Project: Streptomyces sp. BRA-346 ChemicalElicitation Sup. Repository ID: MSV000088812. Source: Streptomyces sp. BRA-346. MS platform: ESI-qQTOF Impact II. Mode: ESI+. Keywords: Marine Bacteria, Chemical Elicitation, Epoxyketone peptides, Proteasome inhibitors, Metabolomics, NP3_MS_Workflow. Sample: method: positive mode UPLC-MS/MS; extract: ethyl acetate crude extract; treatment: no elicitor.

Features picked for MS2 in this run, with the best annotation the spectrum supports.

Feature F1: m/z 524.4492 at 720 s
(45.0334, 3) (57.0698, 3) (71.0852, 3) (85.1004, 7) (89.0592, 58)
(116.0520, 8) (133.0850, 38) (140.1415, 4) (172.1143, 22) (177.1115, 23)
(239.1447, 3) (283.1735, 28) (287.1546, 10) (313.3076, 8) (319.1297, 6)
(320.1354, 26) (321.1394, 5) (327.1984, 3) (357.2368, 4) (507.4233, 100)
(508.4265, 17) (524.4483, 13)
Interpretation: Ion C28H62NO7+, likely [M+NH4]+ of C28H58O7; structure open. Class: Organooxygen compounds.
Assigned peaks: 524.4483: C28H62NO7+ precursor | 507.4233: C28H59O7+ (NH3 lost) | 283.1735: C12H27O7+ | 85.1004: C6H13+
Structure candidates for C28H58O7 [M+NH4]+, most likely first: 0.47 CCCCCCCCCCCCCCCCOCCOCCOCCOCCOCCOCCO | 0.53 other

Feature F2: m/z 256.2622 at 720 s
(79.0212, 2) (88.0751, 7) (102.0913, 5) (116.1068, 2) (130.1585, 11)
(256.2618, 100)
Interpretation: Composition C16H34NO+; not identified further. May be an in-source fragment.
Assigned peaks: 256.2618: C16H34NO+ precursor | 130.1585: C8H20N+ | 116.1068: C6H14NO+ | 102.0913: C5H12NO+ | 88.0751: C4H10NO+

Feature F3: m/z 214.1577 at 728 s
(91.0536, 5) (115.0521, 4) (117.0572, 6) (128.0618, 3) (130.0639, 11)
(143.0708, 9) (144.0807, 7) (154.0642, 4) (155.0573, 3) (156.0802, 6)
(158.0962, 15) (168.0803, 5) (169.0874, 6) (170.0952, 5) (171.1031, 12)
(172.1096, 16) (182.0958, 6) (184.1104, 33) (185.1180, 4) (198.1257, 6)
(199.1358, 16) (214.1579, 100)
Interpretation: Composition C15H20N+; not identified further.
Assigned peaks: 214.1579: C15H20N+ precursor | 198.1257: C14H16N+ (CH4 lost) | 185.1180: C13H15N+• | 184.1104: C13H14N+ (C2H6 lost) | 171.1031: C12H13N+• | 170.0952: C12H12N+ (C3H8 lost) | 158.0962: C11H12N+ (C4H8 lost) | 156.0802: C11H10N+ (C4H10 lost) | 144.0807: C10H10N+ (C5H10 lost) | 130.0639: C9H8N+ (C6H12 lost) | 128.0618: C10H8+• | 117.0572: C8H7N+• | 91.0536: C7H7+

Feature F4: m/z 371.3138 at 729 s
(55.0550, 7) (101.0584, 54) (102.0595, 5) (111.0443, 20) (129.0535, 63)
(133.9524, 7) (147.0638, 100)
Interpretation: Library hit: Di(2-ethylhexyl) adipate; C22H42O4; [M+H]+; CCCCC(CC)COC(=O)CCCCC(=O)OCC(CC)CCCC.
Assigned peaks: 147.0638: C6H11O4+ | 129.0535: C6H9O3+ | 111.0443: C6H7O2+ | 101.0584: C5H9O2+ | 55.0550: C4H7+

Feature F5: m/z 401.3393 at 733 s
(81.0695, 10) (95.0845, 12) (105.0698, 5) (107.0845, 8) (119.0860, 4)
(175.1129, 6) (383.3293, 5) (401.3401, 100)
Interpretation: Composition C27H45O2+; not identified further. Class: Steroids and steroid derivatives.
Assigned peaks: 401.3401: C27H45O2+ precursor | 383.3293: C27H43O+ (H2O lost) | 107.0845: C8H11+ | 105.0698: C8H9+ | 95.0845: C7H11+ | 81.0695: C6H9+

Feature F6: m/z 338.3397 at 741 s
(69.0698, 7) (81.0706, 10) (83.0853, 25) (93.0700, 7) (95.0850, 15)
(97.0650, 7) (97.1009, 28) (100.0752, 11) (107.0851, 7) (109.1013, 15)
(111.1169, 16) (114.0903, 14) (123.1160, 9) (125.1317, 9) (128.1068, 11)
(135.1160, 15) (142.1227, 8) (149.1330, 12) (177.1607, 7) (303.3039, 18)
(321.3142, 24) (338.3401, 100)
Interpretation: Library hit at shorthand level: FA 22:1 amide | C22H43NO | [M+H]+.
Assigned peaks: 338.3401: C22H44NO+ precursor | 321.3142: C22H41O+ (NH3 lost) | 303.3039: C22H39+ (H2O + NH3 lost) | 142.1227: C8H16NO+ | 135.1160: C10H15+ | 128.1068: C7H14NO+ | 125.1317: C9H17+ | 123.1160: C9H15+ | 114.0903: C6H12NO+ | 111.1169: C8H15+ | 109.1013: C8H13+ | 107.0851: C8H11+ | 100.0752: C5H10NO+ | 97.1009: C7H13+ | 97.0650: C6H9O+ | 95.0850: C7H11+ | 93.0700: C7H9+ | 83.0853: C6H11+ | 69.0698: C5H9+
